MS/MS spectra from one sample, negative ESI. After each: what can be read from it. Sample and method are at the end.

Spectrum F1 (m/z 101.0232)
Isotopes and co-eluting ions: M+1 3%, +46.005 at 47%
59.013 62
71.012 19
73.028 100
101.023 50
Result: The ion is C4H5O3-. Retention 607 s. Collision energy 30.
Assigned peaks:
  59.013 C2H3O2-
  71.012 C3H3O2-
  73.028 C3H5O2-
  101.023 C4H5O3- precursor

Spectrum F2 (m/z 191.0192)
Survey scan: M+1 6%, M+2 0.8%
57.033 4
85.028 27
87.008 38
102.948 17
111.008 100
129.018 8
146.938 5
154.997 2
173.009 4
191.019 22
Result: C6H8O7, seen as [M-H]-. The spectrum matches Citric acid, O=C(O)CC(O)(CC(=O)O)C(=O)O (MSI level 2). (Organic acids and derivatives > Carboxylic acids and derivatives). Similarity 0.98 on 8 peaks. Retention 617 s. Collision energy 30.
Assigned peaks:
  57.033 C3H5O-
  85.028 C4H5O2-
  87.008 C3H3O3-
  111.008 C5H3O3-
  129.018 C5H5O4-
  173.009 C6H5O6-
  191.019 C6H7O7- precursor

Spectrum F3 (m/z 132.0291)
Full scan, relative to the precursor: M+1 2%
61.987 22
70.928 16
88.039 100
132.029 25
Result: The ion is C4H6NO4-. Retention 611 s. Collision energy 30.
Assigned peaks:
  88.039 C3H6NO2-
  132.029 C4H6NO4- precursor

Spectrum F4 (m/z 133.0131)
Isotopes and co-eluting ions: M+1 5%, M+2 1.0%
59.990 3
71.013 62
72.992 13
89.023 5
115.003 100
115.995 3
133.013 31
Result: The ion is C4H5O5-. Retention 607 s. Collision energy 30.
Assigned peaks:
  71.013 C3H3O2-
  72.992 C2HO3-
  89.023 C3H5O3-
  115.003 C4H3O4-
  133.013 C4H5O5- precursor

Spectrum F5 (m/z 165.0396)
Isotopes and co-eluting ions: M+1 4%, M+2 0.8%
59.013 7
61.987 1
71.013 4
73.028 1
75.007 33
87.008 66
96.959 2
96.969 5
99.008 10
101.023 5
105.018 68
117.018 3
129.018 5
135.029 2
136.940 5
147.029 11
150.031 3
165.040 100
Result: The ion is C5H9O6-. Class: Organooxygen compounds. Retention 615 s. Collision energy 30.
Assigned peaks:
  59.013 C2H3O2-
  71.013 C3H3O2-
  75.007 C2H3O3-
  87.008 C3H3O3-
  99.008 C4H3O3-
  101.023 C4H5O3-
  105.018 C3H5O4-
  117.018 C4H5O4-
  129.018 C5H5O4-
  147.029 C5H7O5-
  165.040 C5H9O6- precursor

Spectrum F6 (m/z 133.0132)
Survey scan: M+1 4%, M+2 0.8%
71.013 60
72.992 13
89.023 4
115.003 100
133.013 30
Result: The ion is C4H5O5-. Retention 613 s. Collision energy 30.
Assigned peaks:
  71.013 C3H3O2-
  72.992 C2HO3-
  89.023 C3H5O3-
  115.003 C4H3O4-
  133.013 C4H5O5- precursor

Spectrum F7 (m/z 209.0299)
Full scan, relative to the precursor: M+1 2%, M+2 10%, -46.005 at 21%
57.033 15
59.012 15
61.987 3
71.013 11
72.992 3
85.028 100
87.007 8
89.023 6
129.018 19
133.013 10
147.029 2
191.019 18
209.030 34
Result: C6H10O8, seen as [M-H]-. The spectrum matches Mucic acid, O=C(O)C(O)C(O)C(O)C(O)C(=O)O (MSI level 2). Belongs to Organooxygen compounds. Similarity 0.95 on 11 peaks. Retention 607 s. Collision energy 30.
Assigned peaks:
  57.033 C3H5O-
  59.012 C2H3O2- acetate or sugar cross-ring ion
  71.013 C3H3O2-
  72.992 C2HO3-
  85.028 C4H5O2-
  87.007 C3H3O3-
  89.023 C3H5O3-
  129.018 C5H5O4-
  133.013 C4H5O5-
  147.029 C5H7O5-
  191.019 C6H7O7-
  209.030 C6H9O8- precursor

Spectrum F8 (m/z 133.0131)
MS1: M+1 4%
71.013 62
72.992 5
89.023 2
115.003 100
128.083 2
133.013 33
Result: The ion is C4H5O5-. Retention 610 s. Collision energy 30.
Assigned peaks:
  71.013 C3H3O2-
  72.992 C2HO3-
  115.003 C4H3O4-
  133.013 C4H5O5- precursor

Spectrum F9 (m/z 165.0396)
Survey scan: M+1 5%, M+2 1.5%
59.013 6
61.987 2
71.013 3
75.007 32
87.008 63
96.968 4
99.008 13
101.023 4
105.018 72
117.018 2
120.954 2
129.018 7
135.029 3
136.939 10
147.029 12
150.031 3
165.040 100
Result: Tentative composition C5H9O6-. Retention 612 s. Collision energy 30.
Assigned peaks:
  59.013 C2H3O2-
  75.007 C2H3O3-
  87.008 C3H3O3-
  99.008 C4H3O3-
  101.023 C4H5O3-
  105.018 C3H5O4-
  129.018 C5H5O4-
  135.029 C4H7O5-
  147.029 C5H7O5-
  165.040 C5H9O6- precursor

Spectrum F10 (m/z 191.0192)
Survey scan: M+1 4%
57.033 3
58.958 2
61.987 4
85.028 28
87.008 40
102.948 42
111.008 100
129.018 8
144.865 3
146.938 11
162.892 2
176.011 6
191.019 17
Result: Neutral formula C6H8O7 ([M-H]-); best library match Citric acid, SMILES O=C(O)CC(O)(CC(=O)O)C(=O)O. Class: Organic acids and derivatives > Carboxylic acids and derivatives. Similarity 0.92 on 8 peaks. Retention 621 s. Collision energy 30.
Assigned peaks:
  57.033 C3H5O-
  85.028 C4H5O2-
  87.008 C3H3O3-
  111.008 C5H3O3-
  129.018 C5H5O4-
  191.019 C6H7O7- precursor

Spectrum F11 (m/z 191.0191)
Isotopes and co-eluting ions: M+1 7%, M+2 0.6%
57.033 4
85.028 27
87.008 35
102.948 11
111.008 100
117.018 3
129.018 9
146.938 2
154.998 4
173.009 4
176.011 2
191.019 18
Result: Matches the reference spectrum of Citric acid. Formula C6H8O7, ion [M-H]-, structure O=C(O)CC(O)(CC(=O)O)C(=O)O. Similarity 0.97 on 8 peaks. Possibly an in-source product of F7. Retention 610 s. Collision energy 30.
Assigned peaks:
  57.033 C3H5O-
  85.028 C4H5O2-
  87.008 C3H3O3-
  111.008 C5H3O3-
  129.018 C5H5O4-
  173.009 C6H5O6-
  191.019 C6H7O7- precursor

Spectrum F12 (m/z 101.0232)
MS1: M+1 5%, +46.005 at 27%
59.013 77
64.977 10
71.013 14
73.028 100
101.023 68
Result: The ion is C4H5O3-. Retention 614 s. Collision energy 30.
Assigned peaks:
  59.013 C2H3O2-
  71.013 C3H3O2-
  73.028 C3H5O2-
  101.023 C4H5O3- precursor

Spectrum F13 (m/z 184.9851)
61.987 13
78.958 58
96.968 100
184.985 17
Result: The ion is C3H6O7P-. Retention 614 s. Collision energy 30.
Assigned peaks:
  78.958 O3P-
  96.968 H2O4P-
  184.985 C3H6O7P- precursor

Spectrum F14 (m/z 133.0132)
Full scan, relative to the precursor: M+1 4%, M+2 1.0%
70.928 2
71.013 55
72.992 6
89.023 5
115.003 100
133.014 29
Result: The ion is C4H5O5-. Retention 617 s. Collision energy 30.
Assigned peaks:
  71.013 C3H3O2-
  72.992 C2HO3-
  89.023 C3H5O3-
  115.003 C4H3O4-
  133.014 C4H5O5- precursor

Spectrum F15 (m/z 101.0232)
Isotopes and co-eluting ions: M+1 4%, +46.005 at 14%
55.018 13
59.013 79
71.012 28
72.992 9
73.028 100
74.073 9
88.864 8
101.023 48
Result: The ion is C4H5O3-. Retention 617 s. Collision energy 30.
Assigned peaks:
  55.018 C3H3O-
  59.013 C2H3O2-
  71.012 C3H3O2-
  72.992 C2HO3-
  73.028 C3H5O2-
  101.023 C4H5O3- precursor

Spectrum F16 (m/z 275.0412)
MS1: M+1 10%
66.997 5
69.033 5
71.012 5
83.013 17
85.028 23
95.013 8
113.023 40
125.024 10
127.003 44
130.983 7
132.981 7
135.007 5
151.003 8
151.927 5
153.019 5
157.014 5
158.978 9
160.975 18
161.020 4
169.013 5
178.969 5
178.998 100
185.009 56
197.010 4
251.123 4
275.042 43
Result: Tentative composition C10H11O9-. Retention 614 s. Collision energy 30.
Assigned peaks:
  69.033 C4H5O-
  71.012 C3H3O2-
  83.013 C4H3O2-
  85.028 C4H5O2-
  95.013 C5H3O2-
  113.023 C5H5O3-
  125.024 C6H5O3-
  127.003 C5H3O4-
  153.019 C7H5O4-
  157.014 C6H5O5-
  158.978 CH3O9-
  169.013 C7H5O5-
  185.009 C7H5O6-

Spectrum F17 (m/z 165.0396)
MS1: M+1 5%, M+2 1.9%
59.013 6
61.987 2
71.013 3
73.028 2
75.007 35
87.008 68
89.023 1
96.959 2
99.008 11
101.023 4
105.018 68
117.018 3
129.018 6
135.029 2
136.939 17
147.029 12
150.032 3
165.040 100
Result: Tentative composition C5H9O6-. Retention 608 s. Collision energy 30.
Assigned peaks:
  59.013 C2H3O2-
  71.013 C3H3O2-
  75.007 C2H3O3-
  87.008 C3H3O3-
  99.008 C4H3O3-
  101.023 C4H5O3-
  105.018 C3H5O4-
  117.018 C4H5O4-
  129.018 C5H5O4-
  147.029 C5H7O5-
  165.040 C5H9O6- precursor

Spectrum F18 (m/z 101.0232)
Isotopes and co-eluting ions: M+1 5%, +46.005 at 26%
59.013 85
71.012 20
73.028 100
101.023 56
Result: The ion is C4H5O3-. Retention 610 s. Collision energy 30.
Assigned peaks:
  59.013 C2H3O2-
  71.012 C3H3O2-
  73.028 C3H5O2-
  101.023 C4H5O3- precursor

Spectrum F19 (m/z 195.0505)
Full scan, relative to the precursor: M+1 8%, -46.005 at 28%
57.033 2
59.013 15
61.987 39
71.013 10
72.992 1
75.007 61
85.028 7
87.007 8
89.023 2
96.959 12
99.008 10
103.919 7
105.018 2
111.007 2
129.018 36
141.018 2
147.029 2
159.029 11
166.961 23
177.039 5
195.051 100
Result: The ion is C6H11O7-. Class: Organooxygen compounds. Retention 613 s. Collision energy 30.
Assigned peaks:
  59.013 C2H3O2-
  71.013 C3H3O2-
  75.007 C2H3O3-
  85.028 C4H5O2-
  87.007 C3H3O3-
  99.008 C4H3O3-
  129.018 C5H5O4-
  147.029 C5H7O5-
  159.029 C6H7O5-
  177.039 C6H9O6-
  195.051 C6H11O7- precursor

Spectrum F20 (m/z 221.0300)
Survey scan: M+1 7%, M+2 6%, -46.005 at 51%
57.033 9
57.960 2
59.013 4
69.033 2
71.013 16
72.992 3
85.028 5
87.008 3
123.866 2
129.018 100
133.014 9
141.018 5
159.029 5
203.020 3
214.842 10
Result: The ion is C7H9O8-. Retention 607 s. Collision energy 30.
Assigned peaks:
  57.033 C3H5O-
  59.013 C2H3O2-
  71.013 C3H3O2-
  85.028 C4H5O2-
  129.018 C5H5O4-
  133.014 C4H5O5-
  141.018 C6H5O4-
  159.029 C6H7O5-

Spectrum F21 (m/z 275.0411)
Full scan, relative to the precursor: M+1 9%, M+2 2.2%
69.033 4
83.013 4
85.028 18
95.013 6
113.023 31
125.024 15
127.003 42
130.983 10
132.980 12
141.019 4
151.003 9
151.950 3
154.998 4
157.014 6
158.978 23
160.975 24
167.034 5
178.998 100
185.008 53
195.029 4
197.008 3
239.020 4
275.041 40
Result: Tentative composition C10H11O9-. Retention 610 s. Collision energy 30.
Assigned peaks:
  69.033 C4H5O-
  83.013 C4H3O2-
  85.028 C4H5O2-
  95.013 C5H3O2-
  113.023 C5H5O3-
  125.024 C6H5O3-
  127.003 C5H3O4-
  157.014 C6H5O5-
  158.978 CH3O9-
  167.034 C8H7O4-
  185.008 C7H5O6-
  275.041 C10H11O9- precursor

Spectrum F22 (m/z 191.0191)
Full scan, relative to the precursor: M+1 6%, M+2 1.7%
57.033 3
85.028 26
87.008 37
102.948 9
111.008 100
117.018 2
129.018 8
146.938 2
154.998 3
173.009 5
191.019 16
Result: Putatively Citric acid (C6H8O7, [M-H]-): O=C(O)CC(O)(CC(=O)O)C(=O)O. Class: Organic acids and derivatives / Carboxylic acids and derivatives. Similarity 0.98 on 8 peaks. Retention 613 s. Collision energy 30.
Assigned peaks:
  57.033 C3H5O-
  85.028 C4H5O2-
  87.008 C3H3O3-
  111.008 C5H3O3-
  129.018 C5H5O4-
  173.009 C6H5O6-
  191.019 C6H7O7- precursor

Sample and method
Organism or sample type: Arabidopsis thaliana
MS platform: Thermo Q Exactive HF hybrid Orbitrap
Method: HILIC amide, negative mode
Material: plant tissue
Data set: Arabidopsis Nit1 knockout metabolomics
Accession: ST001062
